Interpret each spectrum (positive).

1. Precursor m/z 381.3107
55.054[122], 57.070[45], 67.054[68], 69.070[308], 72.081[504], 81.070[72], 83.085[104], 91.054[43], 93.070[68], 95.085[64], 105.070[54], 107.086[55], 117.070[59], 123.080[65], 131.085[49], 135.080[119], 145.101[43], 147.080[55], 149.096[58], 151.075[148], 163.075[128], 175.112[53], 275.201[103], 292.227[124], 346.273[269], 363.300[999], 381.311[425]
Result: Tentative composition C22H41N2O3+. Estimated probability 0.56. Retention time: 5.8 min.

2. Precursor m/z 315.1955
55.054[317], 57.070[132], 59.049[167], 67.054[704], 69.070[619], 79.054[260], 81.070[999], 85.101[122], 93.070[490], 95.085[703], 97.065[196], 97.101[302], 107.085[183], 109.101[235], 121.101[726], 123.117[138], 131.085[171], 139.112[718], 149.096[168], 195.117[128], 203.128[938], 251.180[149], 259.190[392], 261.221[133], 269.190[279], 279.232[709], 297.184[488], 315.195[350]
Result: Composition C20H27O3+; not identified further. Estimated probability 0.98. Retention time: 5.8 min.

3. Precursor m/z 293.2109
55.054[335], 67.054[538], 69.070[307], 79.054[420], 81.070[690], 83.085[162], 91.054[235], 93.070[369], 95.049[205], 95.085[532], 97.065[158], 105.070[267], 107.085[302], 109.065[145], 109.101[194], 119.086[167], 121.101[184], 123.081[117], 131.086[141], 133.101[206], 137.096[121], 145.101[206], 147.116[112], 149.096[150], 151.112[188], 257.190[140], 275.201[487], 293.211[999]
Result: Composition C18H29O3+; not identified further. Likely class: Fatty Acyls. Estimated probability 1.00. Retention time: 5.7 min.

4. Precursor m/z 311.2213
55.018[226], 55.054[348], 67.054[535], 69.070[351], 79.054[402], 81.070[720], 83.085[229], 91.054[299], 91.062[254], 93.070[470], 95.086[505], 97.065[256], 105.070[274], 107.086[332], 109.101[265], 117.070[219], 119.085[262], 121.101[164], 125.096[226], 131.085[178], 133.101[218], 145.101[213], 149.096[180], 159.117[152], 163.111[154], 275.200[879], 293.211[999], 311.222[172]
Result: Composition C18H31O4+; not identified further. Estimated probability 1.00. Retention time: 5.8 min.

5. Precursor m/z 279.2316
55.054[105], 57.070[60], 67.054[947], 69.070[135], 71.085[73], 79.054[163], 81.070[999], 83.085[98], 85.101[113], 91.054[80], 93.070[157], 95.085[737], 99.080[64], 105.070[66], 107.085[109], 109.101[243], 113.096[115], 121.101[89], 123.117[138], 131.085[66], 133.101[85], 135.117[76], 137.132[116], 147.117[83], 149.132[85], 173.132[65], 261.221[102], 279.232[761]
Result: Composition C18H31O2+; not identified further. Likely class: Fatty Acyls. Estimated probability 1.00. Retention time: 5.8 min.

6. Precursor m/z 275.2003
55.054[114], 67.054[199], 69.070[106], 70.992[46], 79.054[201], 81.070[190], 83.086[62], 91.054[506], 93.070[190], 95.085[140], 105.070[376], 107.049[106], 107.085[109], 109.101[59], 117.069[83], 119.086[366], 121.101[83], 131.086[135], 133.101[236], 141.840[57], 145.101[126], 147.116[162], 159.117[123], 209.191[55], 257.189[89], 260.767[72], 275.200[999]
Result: Composition C18H27O2+; not identified further. Likely class: Fatty Acyls. Estimated probability 1.00. Retention time: 5.8 min.

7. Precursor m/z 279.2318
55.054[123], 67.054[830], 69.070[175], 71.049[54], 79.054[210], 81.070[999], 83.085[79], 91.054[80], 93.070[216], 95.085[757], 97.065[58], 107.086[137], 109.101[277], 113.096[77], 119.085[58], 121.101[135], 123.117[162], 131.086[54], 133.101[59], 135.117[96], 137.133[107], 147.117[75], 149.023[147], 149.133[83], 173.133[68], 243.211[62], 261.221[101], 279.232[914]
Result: Composition C18H31O2+; not identified further. Likely class: Fatty Acyls. Estimated probability 1.00. Retention time: 5.9 min.

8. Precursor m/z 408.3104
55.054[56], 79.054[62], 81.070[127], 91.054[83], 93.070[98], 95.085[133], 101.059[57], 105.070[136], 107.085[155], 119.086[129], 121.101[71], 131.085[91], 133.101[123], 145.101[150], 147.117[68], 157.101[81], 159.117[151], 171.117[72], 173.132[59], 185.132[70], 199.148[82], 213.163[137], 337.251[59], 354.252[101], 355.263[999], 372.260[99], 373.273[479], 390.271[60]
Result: Composition C24H42NO4+; not identified further. Likely class: Steroids and steroid derivatives. Estimated probability 1.00. Retention time: 5.8 min.
Structure candidates for C24H38O4 [M+NH4]+, most likely first: 37% Apocholic acid, CC(CCC(=O)O)C1CCC2=C3CCC4CC(O)CCC4(C)C3CC(O)C21C; 7% 7alpha-hydroxy-3-oxo-5beta-cholan-24-oate, CC(CCC(=O)O)C1CCC2C3C(O)CC4CC(=O)CCC4(C)C3CCC12C; 56% other

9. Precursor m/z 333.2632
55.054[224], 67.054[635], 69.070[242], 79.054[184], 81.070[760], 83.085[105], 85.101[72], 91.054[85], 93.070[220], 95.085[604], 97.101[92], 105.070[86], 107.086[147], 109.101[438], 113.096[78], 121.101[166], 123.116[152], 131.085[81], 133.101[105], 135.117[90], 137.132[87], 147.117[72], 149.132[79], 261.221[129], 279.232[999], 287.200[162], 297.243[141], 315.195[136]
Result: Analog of 13,14-dihydro Prostaglandin F1-alpha (CCCCCC(O)CCC1C(O)CC(O)C1CCCCCCC(=O)O); mass difference -26.0157, -C2H2. (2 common, 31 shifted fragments) Likely C18H36O5, observed as [M+H]+. Suggests C2H2 fewer. The link is tentative. Retention time: 5.8 min.

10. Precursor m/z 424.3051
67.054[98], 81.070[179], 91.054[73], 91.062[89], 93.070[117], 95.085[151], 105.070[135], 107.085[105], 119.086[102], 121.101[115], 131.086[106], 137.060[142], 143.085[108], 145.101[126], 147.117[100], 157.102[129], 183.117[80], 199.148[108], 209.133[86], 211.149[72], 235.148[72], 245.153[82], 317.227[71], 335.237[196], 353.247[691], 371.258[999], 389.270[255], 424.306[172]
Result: Level 3: C24H38O5 | [M+NH4]+ | 3-Dehydrocholic acid or isomer | CC(CCC(=O)O)C1CCC2C3C(O)CC4CC(=O)CCC4(C)C3CC(O)C12C. (Lipids and lipid-like molecules / Steroids and steroid derivatives). Retention time: 5.8 min.

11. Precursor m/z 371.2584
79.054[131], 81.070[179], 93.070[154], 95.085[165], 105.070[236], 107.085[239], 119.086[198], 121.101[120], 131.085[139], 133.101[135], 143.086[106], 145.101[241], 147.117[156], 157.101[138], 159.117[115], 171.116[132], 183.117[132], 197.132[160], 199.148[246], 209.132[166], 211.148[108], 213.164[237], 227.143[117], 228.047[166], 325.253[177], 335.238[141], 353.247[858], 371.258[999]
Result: Composition C24H35O3+; not identified further. Likely class: Steroids and steroid derivatives. May be an in-source fragment. Estimated probability 1.00. Retention time: 5.8 min.

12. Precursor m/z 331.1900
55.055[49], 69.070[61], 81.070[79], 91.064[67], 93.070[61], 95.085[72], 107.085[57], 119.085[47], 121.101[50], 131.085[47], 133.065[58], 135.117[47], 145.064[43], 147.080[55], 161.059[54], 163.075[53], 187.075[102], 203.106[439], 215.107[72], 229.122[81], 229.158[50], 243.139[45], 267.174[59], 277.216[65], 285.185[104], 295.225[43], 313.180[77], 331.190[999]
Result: Composition C20H27O4+; not identified further. Estimated probability 1.00. Retention time: 5.8 min.

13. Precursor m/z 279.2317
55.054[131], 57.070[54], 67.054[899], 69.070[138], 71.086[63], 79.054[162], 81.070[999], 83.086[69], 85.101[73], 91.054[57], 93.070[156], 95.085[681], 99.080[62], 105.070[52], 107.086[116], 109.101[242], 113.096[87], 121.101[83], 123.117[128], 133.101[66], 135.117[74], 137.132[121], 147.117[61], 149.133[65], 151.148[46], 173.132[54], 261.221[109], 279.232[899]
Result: Composition C18H31O2+; not identified further. Likely class: Fatty Acyls. Estimated probability 1.00. Retention time: 5.8 min.

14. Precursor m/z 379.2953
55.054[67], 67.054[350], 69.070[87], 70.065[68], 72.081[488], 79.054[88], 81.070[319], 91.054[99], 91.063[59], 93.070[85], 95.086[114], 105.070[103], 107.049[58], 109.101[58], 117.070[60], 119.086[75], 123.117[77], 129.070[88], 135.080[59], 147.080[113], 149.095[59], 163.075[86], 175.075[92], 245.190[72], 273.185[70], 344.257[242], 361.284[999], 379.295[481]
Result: Ion C22H39N2O3+, likely [M+H]+ of C22H38N2O3; structure open. Estimated probability 0.73. Retention time: 5.7 min.

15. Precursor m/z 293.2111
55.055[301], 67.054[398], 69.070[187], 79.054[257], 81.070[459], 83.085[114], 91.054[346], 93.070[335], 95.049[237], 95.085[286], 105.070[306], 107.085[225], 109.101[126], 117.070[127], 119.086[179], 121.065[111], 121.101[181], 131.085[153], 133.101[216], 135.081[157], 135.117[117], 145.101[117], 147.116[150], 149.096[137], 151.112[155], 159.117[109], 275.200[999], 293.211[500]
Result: Composition C18H29O3+; not identified further. Likely class: Fatty Acyls. Estimated probability 1.00. Retention time: 5.8 min.

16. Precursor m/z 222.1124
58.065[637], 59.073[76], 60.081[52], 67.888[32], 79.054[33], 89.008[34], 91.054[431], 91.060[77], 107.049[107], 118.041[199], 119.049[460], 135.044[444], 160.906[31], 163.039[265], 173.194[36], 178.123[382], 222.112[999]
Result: Composition C12H16NO3+; not identified further. Estimated probability 1.00. Retention time: 5.8 min.

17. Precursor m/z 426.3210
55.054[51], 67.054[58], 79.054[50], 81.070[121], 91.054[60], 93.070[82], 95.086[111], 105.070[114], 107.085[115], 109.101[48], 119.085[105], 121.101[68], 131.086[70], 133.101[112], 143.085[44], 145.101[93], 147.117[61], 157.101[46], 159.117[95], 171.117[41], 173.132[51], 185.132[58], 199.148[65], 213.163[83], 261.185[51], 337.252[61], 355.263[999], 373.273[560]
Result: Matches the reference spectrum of cholic acid. Formula C24H40O5, ion [M+NH4]+, structure C12(C)C(O)CC3C(C(O)CC4CC(O)CCC43C)C1CCC2C(C)CCC(=O)O. Regioisomers cannot be ruled out by MS2. (Lipids and lipid-like molecules / Steroids and steroid derivatives). Retention time: 5.9 min.

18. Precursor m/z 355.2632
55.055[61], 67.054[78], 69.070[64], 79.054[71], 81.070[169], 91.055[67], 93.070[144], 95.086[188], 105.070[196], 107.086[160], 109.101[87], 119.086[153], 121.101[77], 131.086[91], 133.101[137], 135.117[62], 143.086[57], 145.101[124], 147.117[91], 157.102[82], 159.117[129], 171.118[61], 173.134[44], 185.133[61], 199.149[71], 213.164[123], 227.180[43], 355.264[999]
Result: Composition C24H35O2+; not identified further. Likely class: Steroids and steroid derivatives. May be an in-source fragment. Estimated probability 1.00. Retention time: 5.9 min.

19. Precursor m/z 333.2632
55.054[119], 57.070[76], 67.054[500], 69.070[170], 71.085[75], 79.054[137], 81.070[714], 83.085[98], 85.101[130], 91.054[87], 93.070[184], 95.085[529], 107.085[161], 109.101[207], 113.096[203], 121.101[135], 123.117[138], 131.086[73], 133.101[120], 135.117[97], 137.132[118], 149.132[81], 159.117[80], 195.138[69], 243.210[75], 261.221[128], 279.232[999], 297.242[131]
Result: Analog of FA 18:1;O2; mass difference +18.0106, +H2O. (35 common, 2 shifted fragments) That gives C18H37O5+. Probably water added: a hydrated form, or a less dehydrated ion of the same compound; the site is not known. The formula is firmer than the structure. Retention time: 5.8 min.

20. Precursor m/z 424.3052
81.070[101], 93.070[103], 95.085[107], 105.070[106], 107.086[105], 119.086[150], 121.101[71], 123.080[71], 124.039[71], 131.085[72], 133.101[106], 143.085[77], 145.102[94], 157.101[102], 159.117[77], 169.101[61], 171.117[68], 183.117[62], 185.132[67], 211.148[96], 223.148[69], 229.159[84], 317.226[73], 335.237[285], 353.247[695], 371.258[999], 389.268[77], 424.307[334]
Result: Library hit: 3-Dehydrocholic acid; C24H38O5; [M+NH4]+; CC(CCC(=O)O)C1CCC2C3C(O)CC4CC(=O)CCC4(C)C3CC(O)C12C. Belongs to Lipids and lipid-like molecules > Steroids and steroid derivatives. Retention time: 5.8 min.

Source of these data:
Sample origin: Mus musculus
Instrument: Q Exactive
Study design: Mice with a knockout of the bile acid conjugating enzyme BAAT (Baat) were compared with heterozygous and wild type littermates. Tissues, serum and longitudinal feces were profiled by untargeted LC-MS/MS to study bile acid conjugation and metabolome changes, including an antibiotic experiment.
Material: feces
Genotype: heterozygous Baat knockout
Extract: 70% methanol
Study: BAAT knockout mouse metabolome
